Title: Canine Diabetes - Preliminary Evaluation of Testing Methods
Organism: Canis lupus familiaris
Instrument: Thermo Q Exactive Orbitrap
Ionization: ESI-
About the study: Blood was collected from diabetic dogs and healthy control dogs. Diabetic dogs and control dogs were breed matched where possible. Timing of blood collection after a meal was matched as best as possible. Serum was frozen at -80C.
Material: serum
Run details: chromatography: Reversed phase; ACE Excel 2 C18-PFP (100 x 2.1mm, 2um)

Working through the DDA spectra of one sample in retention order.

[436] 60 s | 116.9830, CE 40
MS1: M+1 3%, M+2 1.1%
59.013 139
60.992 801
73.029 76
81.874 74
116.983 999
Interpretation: Likely formula C3H2O5 ([M-H]-, ion C3HO5-). (p = 0.98).
Possible structures for C3H2O5 [M-H]- (probability): O=C1OC(=O)C(O)O1 (in silico) (0.15); carboxy 2-oxoacetate, O=CC(=O)OC(=O)O (0.12); other (0.73)

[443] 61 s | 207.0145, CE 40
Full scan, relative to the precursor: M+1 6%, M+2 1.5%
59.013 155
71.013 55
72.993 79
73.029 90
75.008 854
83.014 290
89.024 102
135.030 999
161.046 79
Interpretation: Likely formula C6H8O8 ([M-H]-, ion C6H7O8-). (p = 0.98).
Possible structures for C6H8O8 [M-H]- (probability): 3,4-dihydroxy-2-oxalooxybutanoic acid, O=C(O)C(=O)OC(C(=O)O)C(O)CO (0.37); 2,3-dihydroxy-4-oxalooxybutanoic acid, O=C(O)C(=O)OCC(O)C(O)C(=O)O (in silico) (0.07); 2,4-dihydroxy-3-oxalooxybutanoic acid, O=C(O)C(=O)OC(CO)C(O)C(=O)O (in silico) (0.03); other (0.53)

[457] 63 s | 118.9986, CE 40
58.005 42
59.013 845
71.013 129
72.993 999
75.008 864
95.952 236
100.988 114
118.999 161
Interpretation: Composition C3H3O5-; not identified further. (p = 1.00)

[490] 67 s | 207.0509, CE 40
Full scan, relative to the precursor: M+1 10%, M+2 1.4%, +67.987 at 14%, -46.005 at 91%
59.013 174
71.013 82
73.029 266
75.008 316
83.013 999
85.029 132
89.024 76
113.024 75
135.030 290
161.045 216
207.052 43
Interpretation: Composition C7H11O7-; not identified further. (p = 1.00)

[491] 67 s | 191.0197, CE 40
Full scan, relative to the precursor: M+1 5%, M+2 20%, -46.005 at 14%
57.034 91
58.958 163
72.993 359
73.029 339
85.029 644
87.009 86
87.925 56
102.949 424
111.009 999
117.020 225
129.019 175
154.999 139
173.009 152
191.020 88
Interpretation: Composition C6H7O7-; not identified further. (p = 1.00)

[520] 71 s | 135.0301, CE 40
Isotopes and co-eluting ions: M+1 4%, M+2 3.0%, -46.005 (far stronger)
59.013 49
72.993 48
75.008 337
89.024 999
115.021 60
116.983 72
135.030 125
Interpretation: Composition C4H7O5-; not identified further. (p = 1.00)

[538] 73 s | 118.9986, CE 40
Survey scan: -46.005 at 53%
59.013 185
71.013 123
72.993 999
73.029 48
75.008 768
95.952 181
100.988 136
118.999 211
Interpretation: Composition C3H3O5-; not identified further. (p = 1.00)

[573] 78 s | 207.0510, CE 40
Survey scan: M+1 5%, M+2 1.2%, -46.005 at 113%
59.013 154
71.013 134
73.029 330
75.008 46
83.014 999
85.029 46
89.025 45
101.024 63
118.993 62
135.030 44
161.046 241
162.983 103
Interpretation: Composition C7H11O7-; not identified further. (p = 1.00)

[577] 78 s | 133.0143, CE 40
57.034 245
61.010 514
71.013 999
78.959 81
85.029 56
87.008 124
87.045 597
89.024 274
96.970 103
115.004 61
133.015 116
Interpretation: Composition C4H5O5-; not identified further. (p = 1.00)

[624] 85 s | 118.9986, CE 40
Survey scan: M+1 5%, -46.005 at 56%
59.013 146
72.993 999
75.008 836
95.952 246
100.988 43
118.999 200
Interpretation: Composition C3H3O5-; not identified further. (p = 1.00)

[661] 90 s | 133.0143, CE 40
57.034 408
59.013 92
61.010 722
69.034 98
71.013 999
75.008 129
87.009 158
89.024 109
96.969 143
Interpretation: Composition C4H5O5-; not identified further. (p = 1.00)

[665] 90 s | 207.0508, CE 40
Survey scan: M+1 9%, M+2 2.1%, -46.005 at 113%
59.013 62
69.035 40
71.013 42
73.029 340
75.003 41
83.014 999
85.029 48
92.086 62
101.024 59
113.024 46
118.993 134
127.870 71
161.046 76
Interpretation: Composition C7H11O7-; not identified further. (p = 1.00)

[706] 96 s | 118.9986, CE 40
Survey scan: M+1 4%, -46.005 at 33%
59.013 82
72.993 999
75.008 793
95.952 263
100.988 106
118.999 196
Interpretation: Composition C3H3O5-; not identified further. (p = 1.00)

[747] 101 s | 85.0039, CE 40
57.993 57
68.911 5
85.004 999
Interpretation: Likely formula C2H2N2O2 ([M-H]-, ion C2HN2O2-). (p = 0.92)

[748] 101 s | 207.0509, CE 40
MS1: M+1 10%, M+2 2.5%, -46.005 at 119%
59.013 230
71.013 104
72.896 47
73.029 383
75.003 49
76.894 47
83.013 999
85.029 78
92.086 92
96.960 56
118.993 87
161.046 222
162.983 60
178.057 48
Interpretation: Composition C7H11O7-; not identified further. (p = 1.00)

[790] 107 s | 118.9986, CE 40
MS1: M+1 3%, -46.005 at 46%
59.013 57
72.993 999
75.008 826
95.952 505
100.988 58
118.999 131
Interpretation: Composition C3H3O5-; not identified further. (p = 1.00)

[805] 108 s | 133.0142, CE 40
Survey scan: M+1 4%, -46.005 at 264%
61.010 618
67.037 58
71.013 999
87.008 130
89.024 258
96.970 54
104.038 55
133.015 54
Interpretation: Composition C4H5O5-; not identified further. (p = 1.00)

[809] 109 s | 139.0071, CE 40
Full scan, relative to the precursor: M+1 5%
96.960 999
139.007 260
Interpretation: Likely formula C3H8O4S ([M-H]-, ion C3H7O4S-). (p = 0.90).
Possible structures for C3H8O4S [M-H]- (probability): 3-hydroxypropane-1-sulfonic acid, O=S(=O)(O)CCCO (0.16); propan-2-yl hydrogen sulfate, CC(C)OS(=O)(=O)O (0.11); propyl hydrogen sulfate, CCCOS(=O)(=O)O (0.10); other (0.63)

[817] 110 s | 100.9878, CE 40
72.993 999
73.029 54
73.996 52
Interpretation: Likely formula C3H2O4 ([M-H]-, ion C3HO4-). (p = 0.93).
Possible structures (probability): 4-hydroxyoxetane-2,3-dione, O=C1OC(O)C1=O as [M-H]- (0.13); 2,3-Dioxopropanoic acid, O=CC(=O)C(=O)O as [M-H]- (0.09); 2,5,6-trioxatricyclo[2.1.1.01,4]hexan-3-ol, OC1OC23OC12O3 as [M-H]- (0.06); formyl 2-oxoacetate, O=COC(=O)C=O as [M-H]- (0.04); Tartronic acid, O=C(O)C(O)C(=O)O as [M-H-H2O]- (0.03); other (0.65)

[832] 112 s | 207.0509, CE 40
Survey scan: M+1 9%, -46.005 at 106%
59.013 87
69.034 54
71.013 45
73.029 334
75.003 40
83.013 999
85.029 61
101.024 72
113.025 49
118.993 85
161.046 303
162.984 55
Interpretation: Composition C7H11O7-; not identified further. (p = 1.00)

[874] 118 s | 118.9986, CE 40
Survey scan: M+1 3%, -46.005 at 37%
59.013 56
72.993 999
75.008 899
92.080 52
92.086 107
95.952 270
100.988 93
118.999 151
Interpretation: Composition C3H3O5-; not identified further. (p = 1.00)

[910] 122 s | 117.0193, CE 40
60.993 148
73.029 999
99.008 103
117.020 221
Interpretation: Composition C4H5O4-; not identified further. (p = 1.00)

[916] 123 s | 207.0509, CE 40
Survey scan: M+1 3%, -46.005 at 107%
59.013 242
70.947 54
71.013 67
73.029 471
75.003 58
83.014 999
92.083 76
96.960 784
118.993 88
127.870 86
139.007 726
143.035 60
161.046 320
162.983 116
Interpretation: Composition C7H11O7-; not identified further. (p = 1.00)

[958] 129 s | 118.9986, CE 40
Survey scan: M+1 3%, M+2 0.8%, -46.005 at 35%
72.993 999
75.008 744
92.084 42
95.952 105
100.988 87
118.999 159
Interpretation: Composition C3H3O5-; not identified further. (p = 1.00)

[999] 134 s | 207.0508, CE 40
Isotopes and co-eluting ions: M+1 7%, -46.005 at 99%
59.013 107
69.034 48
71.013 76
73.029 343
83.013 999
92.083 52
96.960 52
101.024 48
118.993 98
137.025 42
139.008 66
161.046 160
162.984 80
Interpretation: Composition C7H11O7-; not identified further. (p = 1.00)

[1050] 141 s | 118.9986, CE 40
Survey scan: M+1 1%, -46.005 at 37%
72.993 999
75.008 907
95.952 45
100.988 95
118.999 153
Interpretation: Composition C3H3O5-; not identified further. (p = 1.00)

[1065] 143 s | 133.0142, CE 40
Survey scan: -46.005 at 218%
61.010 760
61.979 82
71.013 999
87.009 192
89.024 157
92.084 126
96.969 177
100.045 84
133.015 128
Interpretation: Composition C4H5O5-; not identified further. (p = 1.00)

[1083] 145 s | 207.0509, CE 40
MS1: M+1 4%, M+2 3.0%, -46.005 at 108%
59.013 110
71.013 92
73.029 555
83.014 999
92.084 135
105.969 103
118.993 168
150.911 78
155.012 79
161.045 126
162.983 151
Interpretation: Composition C7H11O7-; not identified further. (p = 1.00)

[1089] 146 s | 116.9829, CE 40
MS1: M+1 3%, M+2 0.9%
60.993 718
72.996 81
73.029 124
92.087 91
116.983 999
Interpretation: Likely formula C3H2O5 ([M-H]-, ion C3HO5-). (p = 0.99).
Possible structures for C3H2O5 [M-H]- (probability): O=C1OC(=O)C(O)O1 (in silico) (0.12); carboxy 2-oxoacetate, O=CC(=O)OC(=O)O (0.11); other (0.77)

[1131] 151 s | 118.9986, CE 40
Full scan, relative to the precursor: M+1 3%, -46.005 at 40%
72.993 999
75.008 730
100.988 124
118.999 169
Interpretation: Composition C3H3O5-; not identified further. (p = 1.00)

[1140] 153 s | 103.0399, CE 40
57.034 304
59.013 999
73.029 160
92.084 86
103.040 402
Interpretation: Composition C4H7O3-; not identified further. Likely class: Organooxygen compounds. (p = 1.00)

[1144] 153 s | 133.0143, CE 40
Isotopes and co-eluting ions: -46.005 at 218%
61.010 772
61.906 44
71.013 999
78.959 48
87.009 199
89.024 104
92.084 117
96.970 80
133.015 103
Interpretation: Composition C4H5O5-; not identified further. (p = 1.00)

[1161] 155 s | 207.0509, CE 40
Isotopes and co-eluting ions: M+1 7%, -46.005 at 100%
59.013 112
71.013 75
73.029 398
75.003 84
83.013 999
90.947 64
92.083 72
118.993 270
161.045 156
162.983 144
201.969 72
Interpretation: Composition C7H11O7-; not identified further. (p = 1.00)
